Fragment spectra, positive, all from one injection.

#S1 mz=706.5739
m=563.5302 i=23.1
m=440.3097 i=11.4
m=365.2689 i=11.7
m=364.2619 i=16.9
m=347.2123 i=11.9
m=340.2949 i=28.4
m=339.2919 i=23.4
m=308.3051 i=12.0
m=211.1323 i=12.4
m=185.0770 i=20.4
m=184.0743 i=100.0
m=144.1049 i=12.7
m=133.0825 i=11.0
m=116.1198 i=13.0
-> ether phosphatidylcholine; PC O-31:0; C39H80NO7P; [M+H]+. It comes off at 10.6 min.
Assigned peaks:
  211.1323 C12H19O3+
  339.2919 C24H37N+•
  365.2689 C22H37O4+

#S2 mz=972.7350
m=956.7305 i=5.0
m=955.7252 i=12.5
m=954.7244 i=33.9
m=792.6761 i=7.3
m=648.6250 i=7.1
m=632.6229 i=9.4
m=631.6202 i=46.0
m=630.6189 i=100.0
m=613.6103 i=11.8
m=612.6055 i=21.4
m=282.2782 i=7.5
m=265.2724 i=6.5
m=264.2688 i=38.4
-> Likely formula C54H101NO13 ([M+H]+, ion C54H102NO13+). Class: Sphingolipids. (p = 0.97). It comes off at 7.9 min.
Assigned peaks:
  264.2688 C18H34N+
  282.2782 C18H36NO+
  612.6055 C42H78NO+
  613.6103 C39H81O4+
  630.6189 C42H80NO2+
  648.6250 C42H82NO3+
  954.7244 C54H100NO12+

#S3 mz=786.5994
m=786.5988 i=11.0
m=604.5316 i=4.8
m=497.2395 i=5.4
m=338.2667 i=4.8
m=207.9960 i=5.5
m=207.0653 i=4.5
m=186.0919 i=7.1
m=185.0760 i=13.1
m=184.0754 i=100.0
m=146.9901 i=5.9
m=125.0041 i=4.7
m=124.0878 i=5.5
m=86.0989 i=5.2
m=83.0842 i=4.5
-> The ion is C44H85NO8P+. (p = 0.99). It comes off at 11.7 min.
Assigned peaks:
  184.0754 C12H10NO+
  186.0919 C12H12NO+
  207.0653 C11H11O4+
  338.2667 C20H36NO3+
  604.5316 C38H70NO4+
  786.5988 C44H85NO8P+ (precursor)

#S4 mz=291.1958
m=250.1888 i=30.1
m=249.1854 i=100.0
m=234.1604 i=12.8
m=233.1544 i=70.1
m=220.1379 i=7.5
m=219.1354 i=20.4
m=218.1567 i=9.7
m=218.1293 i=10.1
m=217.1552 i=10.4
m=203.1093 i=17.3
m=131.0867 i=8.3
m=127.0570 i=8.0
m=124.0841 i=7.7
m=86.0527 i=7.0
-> The ion is C18H27O3+. (p = 0.99). It comes off at 6.7 min.
Assigned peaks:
  218.1293 C14H18O2+•
  233.1544 C15H21O2+
  249.1854 C16H25O2+

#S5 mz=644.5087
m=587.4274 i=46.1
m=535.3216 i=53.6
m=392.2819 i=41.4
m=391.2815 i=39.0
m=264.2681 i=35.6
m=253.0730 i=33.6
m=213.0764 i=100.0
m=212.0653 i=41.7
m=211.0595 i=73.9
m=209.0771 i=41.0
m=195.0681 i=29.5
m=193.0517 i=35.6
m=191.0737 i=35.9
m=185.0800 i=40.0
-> Head-group and chain ions give hexosylceramide: HexCer 18:1;O2/12:0, C36H69NO8, [M+H]+. It comes off at 11.5 min.
Assigned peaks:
  185.0800 C9H13O4+
  191.0737 C14H9N+•
  195.0681 C13H9NO+•
  211.0595 C10H11O5+
  213.0764 C10H13O5+
  264.2681 C18H34N+

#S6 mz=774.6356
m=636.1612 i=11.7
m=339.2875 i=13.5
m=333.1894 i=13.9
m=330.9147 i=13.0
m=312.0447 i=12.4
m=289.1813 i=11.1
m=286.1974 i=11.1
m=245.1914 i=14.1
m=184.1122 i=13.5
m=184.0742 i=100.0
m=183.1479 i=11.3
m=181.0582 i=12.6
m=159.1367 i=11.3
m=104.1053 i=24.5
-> Lipid: PC O-36:1 (C44H88NO7P, [M+H]+). It comes off at 6.5 min.
Assigned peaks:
  184.1122 C13H14N+
  245.1914 C17H25O+
  289.1813 C18H25O3+
  339.2875 C21H39O3+

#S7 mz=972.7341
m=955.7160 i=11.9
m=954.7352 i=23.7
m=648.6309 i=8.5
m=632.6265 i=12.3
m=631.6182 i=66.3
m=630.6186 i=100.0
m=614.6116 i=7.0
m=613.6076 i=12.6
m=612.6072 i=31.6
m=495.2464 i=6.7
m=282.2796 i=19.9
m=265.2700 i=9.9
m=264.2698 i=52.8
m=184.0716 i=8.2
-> Likely formula C54H101NO13 ([M+H]+, ion C54H102NO13+). (p = 0.95). It comes off at 7.3 min.
Assigned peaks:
  264.2698 C18H34N+
  282.2796 C18H36NO+
  612.6072 C42H78NO+
  630.6186 C42H80NO2+
  648.6309 C42H82NO3+

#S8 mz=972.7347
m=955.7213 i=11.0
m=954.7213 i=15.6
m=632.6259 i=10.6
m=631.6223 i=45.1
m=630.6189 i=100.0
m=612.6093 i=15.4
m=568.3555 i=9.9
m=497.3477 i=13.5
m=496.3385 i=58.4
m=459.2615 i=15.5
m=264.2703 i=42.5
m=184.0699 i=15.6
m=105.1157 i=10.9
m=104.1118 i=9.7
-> Likely formula C54H101NO13 ([M+H]+, ion C54H102NO13+). (p = 0.99). It comes off at 6.8 min.
Assigned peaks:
  459.2615 C26H37NO6+•
  497.3477 C28H49O7+
  612.6093 C42H78NO+
  630.6189 C42H80NO2+
  954.7213 C54H100NO12+

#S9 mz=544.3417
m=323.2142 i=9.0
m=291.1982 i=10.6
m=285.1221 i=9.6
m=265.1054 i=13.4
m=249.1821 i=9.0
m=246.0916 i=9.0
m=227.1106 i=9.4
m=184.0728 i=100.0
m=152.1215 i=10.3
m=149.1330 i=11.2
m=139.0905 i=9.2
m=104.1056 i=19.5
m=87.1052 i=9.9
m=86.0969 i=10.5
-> lysophosphatidylcholine; LPC 20:4; C28H50NO7P; [M+H]+. It comes off at 6.6 min.
Assigned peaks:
  86.0969 C5H12N+
  149.1330 C11H17+
  184.0728 C5H15NO4P+
  246.0916 C17H12NO+
  291.1982 C21H25N+•

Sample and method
Species named by the depositors: Pseudomonas aeruginosa group
Mass spectrometer: maXis
Material: sputum (uncultured)
Title: WinCF pH Experiments
Repository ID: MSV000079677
